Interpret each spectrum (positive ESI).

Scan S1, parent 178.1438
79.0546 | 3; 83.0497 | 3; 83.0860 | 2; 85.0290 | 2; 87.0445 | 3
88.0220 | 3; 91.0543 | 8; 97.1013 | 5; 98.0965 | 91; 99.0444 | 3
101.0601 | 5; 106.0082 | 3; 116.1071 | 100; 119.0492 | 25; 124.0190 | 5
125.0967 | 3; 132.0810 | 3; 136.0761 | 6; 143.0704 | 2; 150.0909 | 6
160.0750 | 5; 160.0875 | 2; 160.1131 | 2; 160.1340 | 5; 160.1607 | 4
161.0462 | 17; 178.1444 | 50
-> C8H20NO3+; most likely C8H19NO3 as [M+H]+. No structure assigned. Elutes at 55 s.
Peak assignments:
- m/z 178.1444 C8H20NO3+ (precursor)
- m/z 160.1340 C8H18NO2+
- m/z 116.1071 C6H14NO+
- m/z 101.0601 C5H9O2+
- m/z 98.0965 C6H12N+
- m/z 97.1013 C7H13+
- m/z 91.0543 C7H7+

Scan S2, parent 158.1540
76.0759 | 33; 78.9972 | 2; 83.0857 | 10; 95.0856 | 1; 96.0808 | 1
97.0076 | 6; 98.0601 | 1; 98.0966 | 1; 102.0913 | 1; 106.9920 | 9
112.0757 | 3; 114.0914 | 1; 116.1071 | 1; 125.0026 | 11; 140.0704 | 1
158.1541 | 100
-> C9H20NO+; most likely C9H19NO as [M+H]+. No structure assigned. Elutes at 90 s.
Peak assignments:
- m/z 158.1541 C9H20NO+ (precursor)
- m/z 114.0914 C6H12NO+
- m/z 98.0966 C6H12N+
- m/z 83.0857 C6H11+
- m/z 76.0759 C3H10NO+

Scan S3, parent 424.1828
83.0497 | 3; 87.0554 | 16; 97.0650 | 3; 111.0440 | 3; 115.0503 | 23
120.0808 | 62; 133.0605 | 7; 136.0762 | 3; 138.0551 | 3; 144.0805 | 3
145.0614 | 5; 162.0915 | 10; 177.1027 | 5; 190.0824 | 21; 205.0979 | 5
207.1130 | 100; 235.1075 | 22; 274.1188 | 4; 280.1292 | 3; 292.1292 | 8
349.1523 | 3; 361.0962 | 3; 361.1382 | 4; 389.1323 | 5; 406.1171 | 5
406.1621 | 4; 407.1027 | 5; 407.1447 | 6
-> C18H26N5O7+; most likely C18H25N5O7 as [M+H]+. No structure assigned. Elutes at 127 s.
Chance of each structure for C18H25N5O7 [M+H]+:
- NC(CO)C(=O)NC(Cc1ccccc1)C(=O)NCC(=O)NCC(=O)NCC(=O)O (in silico) 0.17
- other 0.83
Peak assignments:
- m/z 292.1292 C14H18N3O4+
- m/z 235.1075 C12H15N2O3+
- m/z 207.1130 C11H15N2O2+
- m/z 205.0979 C11H13N2O2+
- m/z 190.0824 C6H12N3O4+
- m/z 177.1027 C10H13N2O+
- m/z 162.0915 C10H12NO+
- m/z 145.0614 C5H9N2O3+
- m/z 133.0605 C4H9N2O3+
- m/z 120.0808 C8H10N+
- m/z 115.0503 C4H7N2O2+
- m/z 87.0554 C3H7N2O+

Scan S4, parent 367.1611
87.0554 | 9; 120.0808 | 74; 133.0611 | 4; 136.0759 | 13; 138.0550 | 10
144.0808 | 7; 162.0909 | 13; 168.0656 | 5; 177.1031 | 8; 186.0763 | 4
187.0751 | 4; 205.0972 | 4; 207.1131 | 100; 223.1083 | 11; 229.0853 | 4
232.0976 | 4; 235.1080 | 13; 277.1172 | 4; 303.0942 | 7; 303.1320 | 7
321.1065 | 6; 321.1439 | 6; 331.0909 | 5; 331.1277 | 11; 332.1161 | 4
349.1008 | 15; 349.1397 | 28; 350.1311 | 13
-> C16H23N4O6+; most likely C16H22N4O6 as [M+H]+. No structure assigned. Likely class: Polypeptides. Elutes at 131 s.
Peak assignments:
- m/z 235.1080 C12H15N2O3+
- m/z 223.1083 C11H15N2O3+
- m/z 207.1131 C11H15N2O2+
- m/z 177.1031 C10H13N2O+
- m/z 168.0656 C8H10NO3+
- m/z 162.0909 C10H12NO+
- m/z 144.0808 C10H10N+
- m/z 138.0550 C7H8NO2+
- m/z 136.0759 C8H10NO+
- m/z 133.0611 C4H9N2O3+
- m/z 120.0808 C8H10N+
- m/z 87.0554 C3H7N2O+

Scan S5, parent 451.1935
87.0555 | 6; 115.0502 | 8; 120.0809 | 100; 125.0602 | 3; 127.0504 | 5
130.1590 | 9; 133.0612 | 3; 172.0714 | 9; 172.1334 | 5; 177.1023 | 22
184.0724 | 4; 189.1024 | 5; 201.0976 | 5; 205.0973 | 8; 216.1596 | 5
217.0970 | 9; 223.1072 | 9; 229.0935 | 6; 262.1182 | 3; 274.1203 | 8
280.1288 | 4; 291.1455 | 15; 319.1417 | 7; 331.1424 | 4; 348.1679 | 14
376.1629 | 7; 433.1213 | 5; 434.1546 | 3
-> C19H27N6O7+; most likely C19H26N6O7 as [M+H]+. No structure assigned. Elutes at 144 s.
Chance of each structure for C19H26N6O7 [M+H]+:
- NCC(=O)NCC(=O)NCC(=O)NC(Cc1ccccc1)C(=O)NCC(=O)NCC(=O)O 0.14
- NC(Cc1ccccc1)C(=O)NCC(=O)NCC(=O)NCC(=O)NCC(=O)NCC(=O)O 0.04
- other 0.82
Peak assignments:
- m/z 291.1455 C14H19N4O3+
- m/z 229.0935 C8H13N4O4+
- m/z 223.1072 C11H15N2O3+
- m/z 217.0970 C12H13N2O2+
- m/z 216.1596 C11H22NO3+
- m/z 205.0973 C11H13N2O2+
- m/z 201.0976 C7H13N4O3+
- m/z 189.1024 C11H13N2O+
- m/z 177.1023 C10H13N2O+
- m/z 172.1334 C9H18NO2+
- m/z 172.0714 C6H10N3O3+
- m/z 130.1590 C8H20N+
- m/z 127.0504 C5H7N2O2+
- m/z 120.0809 C8H10N+
- m/z 115.0502 C4H7N2O2+
- m/z 87.0555 C3H7N2O+

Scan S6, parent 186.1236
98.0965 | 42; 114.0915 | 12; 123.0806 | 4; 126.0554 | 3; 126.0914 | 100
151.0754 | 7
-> C8H16N3O2+; most likely C8H15N3O2 as [M+H]+. No structure assigned. Elutes at 153 s.
Peak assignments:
- m/z 126.0914 C7H12NO+
- m/z 114.0915 C6H12NO+
- m/z 98.0965 C6H12N+

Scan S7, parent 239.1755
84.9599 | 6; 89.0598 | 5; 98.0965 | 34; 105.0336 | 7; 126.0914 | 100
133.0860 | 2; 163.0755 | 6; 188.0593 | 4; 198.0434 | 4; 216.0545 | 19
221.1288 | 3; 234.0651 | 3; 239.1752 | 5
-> The ion is C13H23N2O2+. Elutes at 159 s.
Chance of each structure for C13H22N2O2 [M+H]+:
- 1-[(2-oxoazepan-1-yl)methyl]azepan-2-one, O=C1CCCCCN1CN1CCCCCC1=O 0.23
- other 0.77
Peak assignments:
- m/z 239.1752 C13H23N2O2+ (precursor)
- m/z 126.0914 C7H12NO+
- m/z 105.0336 C7H5O+
- m/z 98.0965 C6H12N+

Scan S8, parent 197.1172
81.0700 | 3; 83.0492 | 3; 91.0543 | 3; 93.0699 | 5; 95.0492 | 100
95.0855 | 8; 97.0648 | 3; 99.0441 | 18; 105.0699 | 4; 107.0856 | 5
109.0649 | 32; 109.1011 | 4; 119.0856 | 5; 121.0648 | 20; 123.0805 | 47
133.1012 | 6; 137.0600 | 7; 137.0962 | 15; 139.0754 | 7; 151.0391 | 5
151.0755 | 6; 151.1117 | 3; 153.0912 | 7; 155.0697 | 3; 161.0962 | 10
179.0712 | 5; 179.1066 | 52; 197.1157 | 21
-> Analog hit: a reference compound | C=CCc1cc(OC)c(O)cc1C | [M+H]+ | delta +18.0106 | +H2O. That gives C11H17O3+. Treat the relationship as a lead only. Elutes at 204 s.
Peak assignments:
- m/z 197.1157 C11H17O3+ (precursor)
- m/z 179.1066 C11H15O2+
- m/z 161.0962 C11H13O+
- m/z 151.1117 C10H15O+
- m/z 151.0755 C9H11O2+
- m/z 139.0754 C8H11O2+
- m/z 137.0962 C9H13O+
- m/z 133.1012 C10H13+
- m/z 123.0805 C8H11O+
- m/z 121.0648 C8H9O+
- m/z 119.0856 C9H11+
- m/z 109.1011 C8H13+
- m/z 109.0649 C7H9O+
- m/z 107.0856 C8H11+
- m/z 105.0699 C8H9+
- m/z 95.0855 C7H11+
- m/z 95.0492 C6H7O+
- m/z 93.0699 C7H9+
- m/z 91.0543 C7H7+
- m/z 81.0700 C6H9+

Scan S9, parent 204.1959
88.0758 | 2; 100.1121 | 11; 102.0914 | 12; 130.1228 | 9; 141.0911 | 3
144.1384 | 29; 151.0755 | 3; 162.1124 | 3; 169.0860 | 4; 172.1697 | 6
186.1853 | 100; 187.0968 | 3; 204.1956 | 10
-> Ion formula probably C11H26NO2+. Elutes at 221 s.
Peak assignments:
- m/z 204.1956 C11H26NO2+ (precursor)
- m/z 186.1853 C11H24NO+
- m/z 172.1697 C10H22NO+
- m/z 144.1384 C8H18NO+
- m/z 130.1228 C7H16NO+
- m/z 102.0914 C5H12NO+
- m/z 100.1121 C6H14N+

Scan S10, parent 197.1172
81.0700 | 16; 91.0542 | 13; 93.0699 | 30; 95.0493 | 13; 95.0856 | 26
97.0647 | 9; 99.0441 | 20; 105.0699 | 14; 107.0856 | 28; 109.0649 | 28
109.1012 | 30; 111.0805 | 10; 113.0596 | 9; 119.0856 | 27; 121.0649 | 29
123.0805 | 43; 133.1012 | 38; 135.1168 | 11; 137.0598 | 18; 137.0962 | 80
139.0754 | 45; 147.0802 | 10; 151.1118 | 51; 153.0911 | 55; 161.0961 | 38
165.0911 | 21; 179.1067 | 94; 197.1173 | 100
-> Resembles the [M+H-H2O]+ spectrum of 5-(6-Methyl-6-hydroxyheptyl)furan-2(5H)-one (CC(C)(O)CCCCCC1C=CC(=O)O1, m/z 195.1380); the precursor differs by +O -CH2. Ion formula C11H17O3+. The link is tentative. Elutes at 349 s.
Peak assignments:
- m/z 197.1173 C11H17O3+ (precursor)
- m/z 179.1067 C11H15O2+
- m/z 161.0961 C11H13O+
- m/z 153.0911 C9H13O2+
- m/z 151.1118 C10H15O+
- m/z 139.0754 C8H11O2+
- m/z 137.0962 C9H13O+
- m/z 137.0598 C8H9O2+
- m/z 135.1168 C10H15+
- m/z 133.1012 C10H13+
- m/z 123.0805 C8H11O+
- m/z 121.0649 C8H9O+
- m/z 119.0856 C9H11+
- m/z 113.0596 C6H9O2+
- m/z 111.0805 C7H11O+
- m/z 109.1012 C8H13+
- m/z 109.0649 C7H9O+
- m/z 107.0856 C8H11+
- m/z 105.0699 C8H9+
- m/z 99.0441 C5H7O2+
- m/z 97.0647 C6H9O+
- m/z 95.0856 C7H11+
- m/z 95.0493 C6H7O+
- m/z 93.0699 C7H9+
- m/z 81.0700 C6H9+

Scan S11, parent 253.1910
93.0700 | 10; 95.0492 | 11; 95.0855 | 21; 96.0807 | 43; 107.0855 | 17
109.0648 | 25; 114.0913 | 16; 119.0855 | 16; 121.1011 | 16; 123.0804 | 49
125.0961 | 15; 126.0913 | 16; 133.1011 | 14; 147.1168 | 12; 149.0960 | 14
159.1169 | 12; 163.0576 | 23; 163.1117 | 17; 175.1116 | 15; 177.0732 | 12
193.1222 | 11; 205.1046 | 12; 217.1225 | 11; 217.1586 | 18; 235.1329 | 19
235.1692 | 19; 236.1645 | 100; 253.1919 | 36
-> The ion is C14H25N2O2+. Elutes at 360 s.
Peak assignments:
- m/z 253.1919 C14H25N2O2+ (precursor)
- m/z 236.1645 C14H22NO2+
- m/z 193.1222 C12H17O2+
- m/z 175.1116 C12H15O+
- m/z 163.1117 C11H15O+
- m/z 159.1169 C12H15+
- m/z 149.0960 C10H13O+
- m/z 147.1168 C11H15+
- m/z 133.1011 C10H13+
- m/z 126.0913 C7H12NO+
- m/z 125.0961 C8H13O+
- m/z 123.0804 C8H11O+
- m/z 121.1011 C9H13+
- m/z 119.0855 C9H11+
- m/z 114.0913 C6H12NO+
- m/z 109.0648 C7H9O+
- m/z 107.0855 C8H11+
- m/z 96.0807 C6H10N+
- m/z 95.0855 C7H11+
- m/z 95.0492 C6H7O+
- m/z 93.0700 C7H9+

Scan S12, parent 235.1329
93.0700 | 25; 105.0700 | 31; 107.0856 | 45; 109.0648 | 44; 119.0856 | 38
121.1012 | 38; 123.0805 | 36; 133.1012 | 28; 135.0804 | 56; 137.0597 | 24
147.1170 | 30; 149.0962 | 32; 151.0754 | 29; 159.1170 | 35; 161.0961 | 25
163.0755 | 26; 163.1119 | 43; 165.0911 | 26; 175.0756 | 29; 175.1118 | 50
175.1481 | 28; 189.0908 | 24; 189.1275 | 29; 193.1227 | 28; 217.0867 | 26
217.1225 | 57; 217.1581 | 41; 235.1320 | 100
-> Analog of Eremofortin B (C=C(C)C1CC2(C)C(=CC1=O)C1OC1C(O)C2C); mass difference -14.0157, -CH2. Likely C14H18O3, observed as [M+H]+. The formula is firmer than the structure. Elutes at 374 s.
Peak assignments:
- m/z 235.1320 C14H19O3+ (precursor)
- m/z 217.1225 C14H17O2+
- m/z 189.1275 C13H17O+
- m/z 189.0908 C12H13O2+
- m/z 175.1118 C12H15O+
- m/z 175.0756 C11H11O2+
- m/z 165.0911 C10H13O2+
- m/z 163.1119 C11H15O+
- m/z 163.0755 C10H11O2+
- m/z 161.0961 C11H13O+
- m/z 159.1170 C12H15+
- m/z 151.0754 C9H11O2+
- m/z 149.0962 C10H13O+
- m/z 147.1170 C11H15+
- m/z 137.0597 C8H9O2+
- m/z 135.0804 C9H11O+
- m/z 133.1012 C10H13+
- m/z 123.0805 C8H11O+
- m/z 121.1012 C9H13+
- m/z 119.0856 C9H11+
- m/z 109.0648 C7H9O+
- m/z 107.0856 C8H11+
- m/z 105.0700 C8H9+
- m/z 93.0700 C7H9+

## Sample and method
Source given for the study: environmental samples
MS platform: Q Exactive
Study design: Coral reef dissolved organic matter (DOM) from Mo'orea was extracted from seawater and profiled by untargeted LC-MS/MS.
Setting: coral reef, Mo'orea
Material: seawater DOM (PPL extract)
Method: Q Exactive LC-MS/MS, PPL extract
Project: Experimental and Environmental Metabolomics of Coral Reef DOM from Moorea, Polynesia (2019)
